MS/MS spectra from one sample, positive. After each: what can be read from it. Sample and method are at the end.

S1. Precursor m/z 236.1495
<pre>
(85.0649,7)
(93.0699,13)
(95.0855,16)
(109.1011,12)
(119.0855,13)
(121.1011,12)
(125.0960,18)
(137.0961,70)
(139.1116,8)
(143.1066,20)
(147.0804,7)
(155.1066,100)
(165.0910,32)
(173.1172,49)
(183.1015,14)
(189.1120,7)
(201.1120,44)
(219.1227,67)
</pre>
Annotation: The ion is C10H22NO5+. Observed at 2.7 min.
Peak assignments: m/z 85.0649 C5H9O+; m/z 93.0699 C7H9+; m/z 95.0855 C7H11+; m/z 109.1011 C8H13+; m/z 119.0855 C9H11+; m/z 125.0960 C8H13O+; m/z 139.1116 C9H15O+ (CH7NO4 lost); m/z 143.1066 C8H15O2+ (C2H7NO3 lost); m/z 147.0804 C10H11O+ (H11NO4 lost); m/z 155.1066 C9H15O2+ (CH7NO3 lost); m/z 165.0910 C10H13O2+ (H9NO3 lost); m/z 173.1172 C9H17O3+ (CH5NO2 lost); m/z 183.1015 C10H15O3+ (2 H2O + NH3 lost); m/z 189.1120 C9H17O4+ (CH5NO lost); m/z 201.1120 C10H17O4+ (H2O + NH3 lost); m/z 219.1227 C10H19O5+ (NH3 lost)

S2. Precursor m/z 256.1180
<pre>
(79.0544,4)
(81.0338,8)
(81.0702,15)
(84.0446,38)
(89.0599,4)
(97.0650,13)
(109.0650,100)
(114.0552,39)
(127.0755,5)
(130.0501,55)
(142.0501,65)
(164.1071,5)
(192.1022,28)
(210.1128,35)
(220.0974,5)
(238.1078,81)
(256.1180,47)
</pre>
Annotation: The ion is C12H18NO5+. Class: Carboxylic acids and derivatives. Observed at 2.8 min.
Peak assignments: m/z 81.0338 C5H5O+; m/z 81.0702 C6H9+; m/z 84.0446 C4H6NO+; m/z 97.0650 C6H9O+; m/z 109.0650 C7H9O+; m/z 114.0552 C5H8NO2+; m/z 127.0755 C7H11O2+; m/z 130.0501 C5H8NO3+; m/z 142.0501 C6H8NO3+; m/z 164.1071 C10H14NO+ (C2H4O4 lost); m/z 192.1022 C11H14NO2+ (CH2O2 + H2O lost); m/z 210.1128 C11H16NO3+ (CH2O2 lost); m/z 220.0974 C12H14NO3+ (2 H2O lost); m/z 238.1078 C12H16NO4+ (H2O lost); m/z 256.1180 precursor

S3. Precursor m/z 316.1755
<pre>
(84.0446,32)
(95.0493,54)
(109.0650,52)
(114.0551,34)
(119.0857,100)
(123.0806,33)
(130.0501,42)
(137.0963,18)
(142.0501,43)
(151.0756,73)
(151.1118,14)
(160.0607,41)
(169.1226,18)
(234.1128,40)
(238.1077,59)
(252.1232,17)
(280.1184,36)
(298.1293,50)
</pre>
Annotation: Likely formula C15H25NO6 ([M+H]+, ion C15H26NO6+). Observed at 2.8 min.
Peak assignments: m/z 84.0446 C4H6NO+; m/z 95.0493 C6H7O+; m/z 109.0650 C7H9O+; m/z 114.0551 C5H8NO2+; m/z 119.0857 C9H11+; m/z 123.0806 C8H11O+; m/z 130.0501 C5H8NO3+; m/z 142.0501 C6H8NO3+; m/z 151.0756 C9H11O2+; m/z 151.1118 C10H15O+; m/z 160.0607 C6H10NO4+; m/z 169.1226 C10H17O2+; m/z 234.1128 C13H16NO3+ (C2H10O3 lost); m/z 238.1077 C12H16NO4+ (C3H10O2 lost); m/z 252.1232 C13H18NO4+ (C2H8O2 lost)

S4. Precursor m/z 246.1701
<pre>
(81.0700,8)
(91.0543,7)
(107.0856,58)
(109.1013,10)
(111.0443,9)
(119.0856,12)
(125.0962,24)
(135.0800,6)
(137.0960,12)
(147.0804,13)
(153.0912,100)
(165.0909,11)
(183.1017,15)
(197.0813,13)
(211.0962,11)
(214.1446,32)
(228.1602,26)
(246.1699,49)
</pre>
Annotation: The ion is C12H24NO4+. Observed at 2.8 min.
Peak assignments: m/z 81.0700 C6H9+; m/z 91.0543 C7H7+; m/z 107.0856 C8H11+; m/z 109.1013 C8H13+; m/z 111.0443 C6H7O2+; m/z 119.0856 C9H11+; m/z 125.0962 C8H13O+; m/z 135.0800 C9H11O+; m/z 147.0804 C10H11O+ (C2H13NO3 lost); m/z 153.0912 C9H13O2+ (C3H11NO2 lost); m/z 165.0909 C10H13O2+ (C2H11NO2 lost); m/z 183.1017 C10H15O3+ (C2H9NO lost); m/z 214.1446 C11H20NO3+ (CH4O lost); m/z 228.1602 C12H22NO3+ (H2O lost); m/z 246.1699 precursor

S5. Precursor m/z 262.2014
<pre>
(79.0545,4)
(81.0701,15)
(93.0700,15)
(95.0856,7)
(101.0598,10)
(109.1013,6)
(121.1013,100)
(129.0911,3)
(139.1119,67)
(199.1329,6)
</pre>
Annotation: The ion is C13H28NO4+. Observed at 2.8 min.
Peak assignments: m/z 79.0545 C6H7+; m/z 81.0701 C6H9+; m/z 93.0700 C7H9+; m/z 95.0856 C7H11+; m/z 101.0598 C5H9O2+; m/z 109.1013 C8H13+; m/z 139.1119 C9H15O+; m/z 199.1329 C11H19O3+ (C2H9NO lost)

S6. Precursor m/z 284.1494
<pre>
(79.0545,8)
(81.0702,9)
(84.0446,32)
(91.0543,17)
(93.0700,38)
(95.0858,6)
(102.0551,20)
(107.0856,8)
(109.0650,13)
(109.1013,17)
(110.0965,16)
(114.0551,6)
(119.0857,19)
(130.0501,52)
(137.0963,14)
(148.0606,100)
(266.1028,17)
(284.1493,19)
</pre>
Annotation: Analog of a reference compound (CC(=CCNC(CCC(=O)O)C(=O)O)CCC=C(C)C(=O)O); mass difference -30.0106, -CH2O. That gives C14H21NO5 ([M+H]+). Treat the relationship as a lead only. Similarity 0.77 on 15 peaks. Observed at 2.7 min.
Peak assignments: m/z 79.0545 C6H7+; m/z 81.0702 C6H9+; m/z 84.0446 C4H6NO+; m/z 91.0543 C7H7+; m/z 93.0700 C7H9+; m/z 95.0858 C7H11+; m/z 102.0551 C4H8NO2+; m/z 107.0856 C8H11+; m/z 109.1013 C8H13+; m/z 119.0857 C9H11+; m/z 130.0501 C5H8NO3+; m/z 148.0606 C5H10NO4+; m/z 284.1493 precursor

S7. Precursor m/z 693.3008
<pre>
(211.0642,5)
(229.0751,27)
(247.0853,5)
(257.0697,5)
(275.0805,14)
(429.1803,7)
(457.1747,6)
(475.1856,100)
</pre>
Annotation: Level 4: C23H48F3N4O16+. Observed at 2.7 min.
Peak assignments: m/z 211.0642 C5H9F2N4O3+; m/z 229.0751 C5H11F2N4O4+; m/z 247.0853 C5H13F2N4O5+; m/z 257.0697 C6H11F2N4O5+; m/z 275.0805 C6H13F2N4O6+; m/z 429.1803 C12H28F3N4O9+; m/z 457.1747 C13H28F3N4O10+; m/z 475.1856 C13H30F3N4O11+

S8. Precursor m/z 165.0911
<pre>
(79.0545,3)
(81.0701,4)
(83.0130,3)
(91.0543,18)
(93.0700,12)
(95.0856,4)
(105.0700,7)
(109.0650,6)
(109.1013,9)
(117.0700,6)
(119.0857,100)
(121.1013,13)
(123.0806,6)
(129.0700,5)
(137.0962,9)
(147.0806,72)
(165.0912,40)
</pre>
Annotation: The ion is C10H13O2+. Observed at 2.7 min.
Peak assignments: m/z 91.0543 C7H7+ (C3H6O2 lost); m/z 93.0700 C7H9+ (C3H4O2 lost); m/z 105.0700 C8H9+ (C2H4O2 lost); m/z 109.0650 C7H9O+ (C3H4O lost); m/z 109.1013 C8H13+ (C2O2 lost); m/z 117.0700 C9H9+ (CH4O2 lost); m/z 119.0857 C9H11+ (CH2O2 lost); m/z 123.0806 C8H11O+ (C2H2O lost); m/z 129.0700 C10H9+ (2 H2O lost); m/z 147.0806 C10H11O+ (H2O lost); m/z 165.0912 precursor

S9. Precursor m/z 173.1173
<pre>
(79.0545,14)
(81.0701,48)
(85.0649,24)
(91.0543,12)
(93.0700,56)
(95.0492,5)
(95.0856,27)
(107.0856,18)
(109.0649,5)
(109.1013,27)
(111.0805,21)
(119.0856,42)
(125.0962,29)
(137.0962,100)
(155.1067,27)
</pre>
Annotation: The ion is C9H17O3+. Observed at 2.7 min.
Peak assignments: m/z 79.0545 C6H7+ (C3H10O3 lost); m/z 81.0701 C6H9+ (C3H8O3 lost); m/z 85.0649 C5H9O+ (C4H8O2 lost); m/z 91.0543 C7H7+ (C2H10O3 lost); m/z 93.0700 C7H9+ (C2H8O3 lost); m/z 95.0492 C6H7O+ (C3H10O2 lost); m/z 95.0856 C7H11+ (C2H6O3 lost); m/z 107.0856 C8H11+ (CH6O3 lost); m/z 109.0649 C7H9O+ (C2H8O2 lost); m/z 109.1013 C8H13+ (CH2O2 + H2O lost); m/z 111.0805 C7H11O+ (C2H6O2 lost); m/z 119.0856 C9H11+ (3 H2O lost); m/z 125.0962 C8H13O+ (CH4O2 lost); m/z 155.1067 C9H15O2+ (H2O lost)

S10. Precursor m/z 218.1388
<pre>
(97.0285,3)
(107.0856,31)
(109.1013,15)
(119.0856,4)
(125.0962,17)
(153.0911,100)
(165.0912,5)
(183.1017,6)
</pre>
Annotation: The ion is C10H20NO4+. Observed at 2.8 min.
Peak assignments: m/z 107.0856 C8H11+; m/z 109.1013 C8H13+; m/z 125.0962 C8H13O+ (C2H7NO3 lost); m/z 153.0911 C9H13O2+ (CH7NO2 lost); m/z 165.0912 C10H13O2+ (2 H2O + NH3 lost); m/z 183.1017 C10H15O3+ (H2O + NH3 lost)

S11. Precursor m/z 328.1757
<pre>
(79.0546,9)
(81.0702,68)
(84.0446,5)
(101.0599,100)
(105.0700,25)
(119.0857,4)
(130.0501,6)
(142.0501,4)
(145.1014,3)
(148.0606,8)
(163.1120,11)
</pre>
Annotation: The ion is C16H26NO6+. Observed at 2.8 min.
Peak assignments: m/z 79.0546 C6H7+; m/z 81.0702 C6H9+; m/z 84.0446 C4H6NO+; m/z 101.0599 C5H9O2+; m/z 105.0700 C8H9+; m/z 119.0857 C9H11+; m/z 130.0501 C5H8NO3+; m/z 148.0606 C5H10NO4+; m/z 163.1120 C11H15O+

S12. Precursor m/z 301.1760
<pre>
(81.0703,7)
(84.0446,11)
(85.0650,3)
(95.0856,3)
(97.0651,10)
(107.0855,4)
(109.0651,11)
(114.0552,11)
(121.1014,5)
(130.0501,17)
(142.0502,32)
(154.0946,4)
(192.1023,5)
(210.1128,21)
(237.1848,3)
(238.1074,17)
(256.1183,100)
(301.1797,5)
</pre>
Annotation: The ion is C14H25N2O5+. This ion alone may not settle the call. Observed at 2.8 min.
Peak assignments: m/z 81.0703 C6H9+; m/z 84.0446 C4H6NO+; m/z 97.0651 C6H9O+; m/z 109.0651 C7H9O+; m/z 114.0552 C5H8NO2+; m/z 130.0501 C5H8NO3+; m/z 142.0502 C6H8NO3+; m/z 192.1023 C11H14NO2+; m/z 210.1128 C11H16NO3+ (C3H9NO2 lost); m/z 238.1074 C12H16NO4+ (C2H9NO lost); m/z 256.1183 C12H18NO5+ (C2H7N lost); m/z 301.1797 precursor

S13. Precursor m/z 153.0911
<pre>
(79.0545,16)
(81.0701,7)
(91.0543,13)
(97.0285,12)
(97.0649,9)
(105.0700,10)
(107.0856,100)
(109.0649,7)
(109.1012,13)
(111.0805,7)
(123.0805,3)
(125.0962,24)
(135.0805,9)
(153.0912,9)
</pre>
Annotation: The ion is C9H13O2+. May be an in-source fragment. May be an in-source fragment of S10. Observed at 2.8 min.
Peak assignments: m/z 79.0545 C6H7+ (C3H6O2 lost); m/z 81.0701 C6H9+ (C3H4O2 lost); m/z 91.0543 C7H7+ (C2H6O2 lost); m/z 97.0285 C5H5O2+ (C4H8 lost); m/z 97.0649 C6H9O+ (C3H4O lost); m/z 105.0700 C8H9+ (CH4O2 lost); m/z 107.0856 C8H11+ (CH2O2 lost); m/z 109.0649 C7H9O+ (C2H4O lost); m/z 109.1012 C8H13+ (CO2 lost); m/z 111.0805 C7H11O+ (C2H2O lost); m/z 125.0962 C8H13O+ (CO lost); m/z 135.0805 C9H11O+ (H2O lost); m/z 153.0912 precursor

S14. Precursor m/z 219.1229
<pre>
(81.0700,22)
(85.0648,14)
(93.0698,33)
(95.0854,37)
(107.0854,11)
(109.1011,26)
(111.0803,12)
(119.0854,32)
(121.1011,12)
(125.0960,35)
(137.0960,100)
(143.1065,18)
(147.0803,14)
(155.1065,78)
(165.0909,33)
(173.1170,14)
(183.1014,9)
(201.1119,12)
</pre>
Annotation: The ion is C10H19O5+. Observed at 2.7 min.
Peak assignments: m/z 81.0700 C6H9+; m/z 85.0648 C5H9O+; m/z 93.0698 C7H9+; m/z 95.0854 C7H11+; m/z 107.0854 C8H11+; m/z 109.1011 C8H13+; m/z 111.0803 C7H11O+; m/z 119.0854 C9H11+; m/z 125.0960 C8H13O+ (C2H6O4 lost); m/z 143.1065 C8H15O2+ (C2H4O3 lost); m/z 147.0803 C10H11O+ (H8O4 lost); m/z 155.1065 C9H15O2+ (CH2O2 + H2O lost); m/z 165.0909 C10H13O2+ (3 H2O lost); m/z 173.1170 C9H17O3+ (CH2O2 lost); m/z 183.1014 C10H15O3+ (2 H2O lost); m/z 201.1119 C10H17O4+ (H2O lost)

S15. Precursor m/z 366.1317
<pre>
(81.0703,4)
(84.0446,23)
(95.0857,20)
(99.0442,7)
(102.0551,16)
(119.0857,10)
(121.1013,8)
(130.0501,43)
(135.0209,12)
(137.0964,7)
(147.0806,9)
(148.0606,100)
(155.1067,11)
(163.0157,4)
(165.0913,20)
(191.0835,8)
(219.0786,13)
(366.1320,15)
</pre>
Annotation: The ion is C16H25KNO6+. This ion alone may not settle the call. Observed at 2.8 min.
Peak assignments: m/z 81.0703 C6H9+; m/z 84.0446 C4H6NO+; m/z 95.0857 C7H11+; m/z 99.0442 C5H7O2+; m/z 102.0551 C4H8NO2+; m/z 119.0857 C9H11+; m/z 130.0501 C5H8NO3+; m/z 135.0209 C6H8KO+; m/z 147.0806 C10H11O+; m/z 148.0606 C5H10NO4+; m/z 155.1067 C9H15O2+; m/z 163.0157 C7H8KO2+; m/z 165.0913 C10H13O2+; m/z 191.0835 C10H16KO+; m/z 219.0786 C11H16KO2+; m/z 366.1320 precursor

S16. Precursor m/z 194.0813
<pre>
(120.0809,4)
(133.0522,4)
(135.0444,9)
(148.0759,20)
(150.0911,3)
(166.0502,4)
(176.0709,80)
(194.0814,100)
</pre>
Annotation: Likely formula C10H11NO3 ([M+H]+, ion C10H12NO3+). Observed at 2.8 min.
Peak assignments: m/z 120.0809 C8H10N+ (C2H2O3 lost); m/z 135.0444 C8H7O2+ (C2H5NO lost); m/z 148.0759 C9H10NO+ (CH2O2 lost); m/z 150.0911 C9H12NO+ (CO2 lost); m/z 166.0502 C8H8NO3+ (C2H4 lost); m/z 176.0709 C10H10NO2+ (H2O lost); m/z 194.0814 precursor

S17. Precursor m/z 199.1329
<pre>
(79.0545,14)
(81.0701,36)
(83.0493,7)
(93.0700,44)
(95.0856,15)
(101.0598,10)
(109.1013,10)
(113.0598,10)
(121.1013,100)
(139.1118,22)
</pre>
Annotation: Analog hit: 3-hydroxy-8-undecenoic acid | CCC=CCCCCC(O)CC(=O)O | [M+H]+ | delta -2.0157 | -H2. That gives C11H18O3 ([M+H]+). Treat the relationship as a lead only. Observed at 2.8 min.
Peak assignments: m/z 79.0545 C6H7+; m/z 81.0701 C6H9+; m/z 83.0493 C5H7O+; m/z 93.0700 C7H9+; m/z 95.0856 C7H11+; m/z 139.1118 C9H15O+ (C2H4O2 lost)

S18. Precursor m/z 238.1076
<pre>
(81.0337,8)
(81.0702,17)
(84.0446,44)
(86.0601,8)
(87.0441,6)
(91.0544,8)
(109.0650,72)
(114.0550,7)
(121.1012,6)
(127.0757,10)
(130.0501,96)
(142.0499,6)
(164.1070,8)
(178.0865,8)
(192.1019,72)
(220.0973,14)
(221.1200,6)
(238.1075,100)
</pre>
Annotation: The ion is C12H16NO4+. Co-elutes with S12, which gives this ion as a fragment: possibly formed in the source. Observed at 2.8 min.
Peak assignments: m/z 81.0337 C5H5O+; m/z 81.0702 C6H9+; m/z 84.0446 C4H6NO+; m/z 86.0601 C4H8NO+; m/z 87.0441 C4H7O2+; m/z 91.0544 C7H7+; m/z 109.0650 C7H9O+; m/z 114.0550 C5H8NO2+; m/z 127.0757 C7H11O2+; m/z 130.0501 C5H8NO3+; m/z 142.0499 C6H8NO3+ (C6H8O lost); m/z 164.1070 C10H14NO+ (C2H2O3 lost); m/z 178.0865 C10H12NO2+ (C2H4O2 lost); m/z 192.1019 C11H14NO2+ (CH2O2 lost); m/z 220.0973 C12H14NO3+ (H2O lost); m/z 238.1075 precursor

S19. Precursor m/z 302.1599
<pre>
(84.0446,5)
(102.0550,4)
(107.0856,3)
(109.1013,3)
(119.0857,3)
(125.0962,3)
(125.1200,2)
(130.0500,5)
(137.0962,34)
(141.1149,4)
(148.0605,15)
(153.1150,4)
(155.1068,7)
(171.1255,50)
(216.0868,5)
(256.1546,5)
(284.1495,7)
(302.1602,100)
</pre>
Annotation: Likely formula C14H23NO6 ([M+H]+, ion C14H24NO6+). Class: Carboxylic acids and derivatives. Observed at 2.8 min.
Peak assignments: m/z 84.0446 C4H6NO+; m/z 102.0550 C4H8NO2+; m/z 107.0856 C8H11+; m/z 109.1013 C8H13+; m/z 119.0857 C9H11+; m/z 125.0962 C8H13O+; m/z 130.0500 C5H8NO3+; m/z 148.0605 C5H10NO4+; m/z 155.1068 C9H15O2+; m/z 216.0868 C9H14NO5+ (C5H10O lost); m/z 256.1546 C13H22NO4+ (CH2O2 lost); m/z 284.1495 C14H22NO5+ (H2O lost); m/z 302.1602 precursor

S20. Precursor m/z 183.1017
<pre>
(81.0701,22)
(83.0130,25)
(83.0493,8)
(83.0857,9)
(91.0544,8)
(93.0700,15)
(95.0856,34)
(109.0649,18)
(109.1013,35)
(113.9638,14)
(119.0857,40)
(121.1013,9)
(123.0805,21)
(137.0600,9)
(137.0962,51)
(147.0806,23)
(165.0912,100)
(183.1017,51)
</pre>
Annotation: The ion is C10H15O3+. Observed at 2.7 min.
Peak assignments: m/z 81.0701 C6H9+; m/z 83.0130 C4H3O2+; m/z 83.0493 C5H7O+; m/z 83.0857 C6H11+; m/z 91.0544 C7H7+ (C3H8O3 lost); m/z 93.0700 C7H9+ (C3H6O3 lost); m/z 95.0856 C7H11+ (C3H4O3 lost); m/z 109.0649 C7H9O+ (C3H6O2 lost); m/z 109.1013 C8H13+ (C2H2O3 lost); m/z 119.0857 C9H11+ (CH2O2 + H2O lost); m/z 123.0805 C8H11O+ (C2H4O2 lost); m/z 137.0600 C8H9O2+ (C2H6O lost); m/z 147.0806 C10H11O+ (2 H2O lost); m/z 165.0912 C10H13O2+ (H2O lost); m/z 183.1017 precursor

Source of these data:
MS platform: Q Exactive
Material: 7'-COOH-L-NGG
Method: Q Exactive
Run type: standard
Study: 220420 PcuspJA EnvMetabOrbi
